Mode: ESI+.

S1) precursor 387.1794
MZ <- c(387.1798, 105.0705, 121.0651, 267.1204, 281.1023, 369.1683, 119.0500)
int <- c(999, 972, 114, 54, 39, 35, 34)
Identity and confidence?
Ion C22H27O6+, likely [M+H]+ of C22H26O6; structure open. Confidence 0.90. Retention time: 28 s.
Fragment ions: 387.1798 C22H27O6+ (precursor); 281.1023 C14H17O6+; 267.1204 C14H19O5+; 121.0651 C8H9O+; 105.0705 C8H9+
Ranked candidates for C22H26O6 [M+H]+: 0.51 Cc1ccc(C2OC3COC(c4ccc(C)cc4)OC3C(C(O)CO)O2)cc1; 0.05 Cc1ccc(C2OCC(C3OC(c4ccc(C)cc4)OC3C(O)CO)O2)cc1; 0.04 Cc1ccc(C2OCC(C(O)C(O)C3COC(c4ccc(C)cc4)O3)O2)cc1; 0.40 not listed

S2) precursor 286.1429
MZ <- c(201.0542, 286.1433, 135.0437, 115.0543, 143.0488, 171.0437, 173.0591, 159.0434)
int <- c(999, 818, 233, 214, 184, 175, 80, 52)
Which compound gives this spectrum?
Piperine, C17H19NO3, [M+H]+, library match (level 2). SMILES O=C(C=CC=Cc1ccc2c(c1)OCO2)N1CCCCC1 Isomers are not excluded. Retention time: 36 s.
Fragment ions: 286.1433 C17H20NO3+ (precursor); 201.0542 C12H9O3+ (*C(=O)C=CC=Cc1ccc2c(c1)OCO2); 173.0591 C11H9O2+ (*C=CC=Cc1ccc2c(c1)OCO2); 171.0437 C11H7O2+; 159.0434 C10H7O2+; 143.0488 C10H7O+; 135.0437 C8H7O2+; 115.0543 C9H7+

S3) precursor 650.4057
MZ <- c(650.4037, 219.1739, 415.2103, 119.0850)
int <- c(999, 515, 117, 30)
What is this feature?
No annotation. Retention time: 37 s.

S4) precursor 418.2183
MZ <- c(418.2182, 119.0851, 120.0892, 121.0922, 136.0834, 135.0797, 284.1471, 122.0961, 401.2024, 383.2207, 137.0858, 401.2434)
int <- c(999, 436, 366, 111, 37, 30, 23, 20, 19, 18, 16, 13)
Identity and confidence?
Unknown. Retention time: 39 s.

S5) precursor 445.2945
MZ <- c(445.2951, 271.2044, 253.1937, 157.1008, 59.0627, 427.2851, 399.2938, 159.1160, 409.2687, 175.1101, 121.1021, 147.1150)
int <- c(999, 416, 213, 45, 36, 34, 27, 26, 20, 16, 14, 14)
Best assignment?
Ion C27H41O5+, likely [M+H]+ of C27H40O5; structure open. Likely class: Steroids and steroid derivatives. Confidence 0.94. Retention time: 39 s.
Fragment ions: 445.2951 C27H41O5+ (precursor); 427.2851 C27H39O4+; 271.2044 C19H27O+; 253.1937 C19H25+; 159.1160 C12H15+; 157.1008 C12H13+

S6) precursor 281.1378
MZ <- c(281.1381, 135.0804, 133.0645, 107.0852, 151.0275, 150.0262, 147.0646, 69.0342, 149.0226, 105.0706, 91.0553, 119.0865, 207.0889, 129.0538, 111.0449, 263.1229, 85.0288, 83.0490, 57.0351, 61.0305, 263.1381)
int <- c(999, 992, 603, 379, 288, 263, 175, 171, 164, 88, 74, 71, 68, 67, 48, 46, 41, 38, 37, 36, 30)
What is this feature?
Composition C15H21O5+; not identified further. Confidence 0.99. Retention time: 45 s.
Fragment ions: 281.1381 C15H21O5+ (precursor); 149.0226 C8H5O3+; 147.0646 C6H11O4+; 135.0804 C9H11O+; 133.0645 C9H9O+; 129.0538 C6H9O3+; 111.0449 C6H7O2+; 107.0852 C8H11+; 105.0706 C8H9+; 85.0288 C4H5O2+; 69.0342 C4H5O+

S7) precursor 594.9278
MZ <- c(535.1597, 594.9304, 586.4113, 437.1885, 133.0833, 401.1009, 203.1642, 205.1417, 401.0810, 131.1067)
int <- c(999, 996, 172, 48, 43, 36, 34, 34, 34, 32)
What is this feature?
No confident match or formula. Retention time: 47 s.

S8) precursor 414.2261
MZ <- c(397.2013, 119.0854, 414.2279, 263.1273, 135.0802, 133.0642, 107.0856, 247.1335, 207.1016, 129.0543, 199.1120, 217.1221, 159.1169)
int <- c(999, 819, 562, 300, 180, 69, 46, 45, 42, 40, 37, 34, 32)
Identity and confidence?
Composition C24H32NO5+; not identified further. Confidence 0.99. Retention time: 54 s.
Fragment ions: 414.2279 C24H32NO5+ (precursor); 397.2013 C24H29O5+; 263.1273 C15H19O4+; 247.1335 C15H19O3+; 207.1016 C12H15O3+; 135.0802 C9H11O+; 133.0642 C9H9O+; 119.0854 C9H11+; 107.0856 C8H11+

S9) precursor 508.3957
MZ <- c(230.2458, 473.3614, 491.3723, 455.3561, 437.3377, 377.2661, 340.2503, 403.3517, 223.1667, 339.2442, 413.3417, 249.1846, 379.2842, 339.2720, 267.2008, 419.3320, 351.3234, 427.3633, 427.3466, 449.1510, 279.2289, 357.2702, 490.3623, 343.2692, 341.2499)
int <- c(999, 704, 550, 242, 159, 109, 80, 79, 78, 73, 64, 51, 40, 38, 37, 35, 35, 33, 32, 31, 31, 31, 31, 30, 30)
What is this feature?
Composition C30H54NO5+; not identified further. Confidence 0.99. Retention time: 57 s.
Fragment ions: 491.3723 C30H51O5+; 473.3614 C30H49O4+; 437.3377 C30H45O2+; 413.3417 C28H45O2+; 379.2842 C23H39O4+; 377.2661 C23H37O4+; 249.1846 C16H25O2+; 230.2458 C14H32NO+

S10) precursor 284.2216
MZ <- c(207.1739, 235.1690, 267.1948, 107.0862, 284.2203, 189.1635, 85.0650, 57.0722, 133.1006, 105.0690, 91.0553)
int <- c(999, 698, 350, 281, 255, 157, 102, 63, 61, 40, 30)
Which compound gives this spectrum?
Composition C16H30NO3+; not identified further. Confidence 1.00. Retention time: 63 s.
Fragment ions: 284.2203 C16H30NO3+ (precursor); 267.1948 C16H27O3+; 235.1690 C15H23O2+; 207.1739 C14H23O+; 189.1635 C14H21+; 133.1006 C10H13+; 107.0862 C8H11+; 105.0690 C8H9+; 85.0650 C5H9O+

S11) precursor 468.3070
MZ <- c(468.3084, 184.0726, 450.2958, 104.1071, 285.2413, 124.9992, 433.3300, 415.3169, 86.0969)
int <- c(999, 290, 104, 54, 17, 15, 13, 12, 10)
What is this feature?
Fragments are those of a lysophosphatidylcholine. Mass fits LPC 14:0, C22H46NO7P, as [M+H]+. Branching and the place of the chain on the backbone are not determined. Retention time: 64 s.
Fragment ions: 468.3084 C22H47NO7P+ (precursor); 450.2958 C22H45NO6P+; 285.2413 C17H33O3+; 184.0726 C5H15NO4P+; 124.9992 C2H6O4P+; 104.1071 C5H14NO+

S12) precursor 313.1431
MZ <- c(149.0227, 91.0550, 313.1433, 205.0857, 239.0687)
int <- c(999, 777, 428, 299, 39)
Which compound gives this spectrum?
Composition C19H21O4+; not identified further. Likely class: Benzene and substituted derivatives. Confidence 1.00. Retention time: 67 s.
Fragment ions: 313.1433 C19H21O4+ (precursor); 205.0857 C12H13O3+; 149.0227 C8H5O3+; 91.0550 C7H7+

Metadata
Organism: Homo sapiens
Clinical group: fatty liver disease (NAFLD)
Time: 12 months
Method: positive mode QTOF
Material: serum
Treatment: subcutaneous leptin
Data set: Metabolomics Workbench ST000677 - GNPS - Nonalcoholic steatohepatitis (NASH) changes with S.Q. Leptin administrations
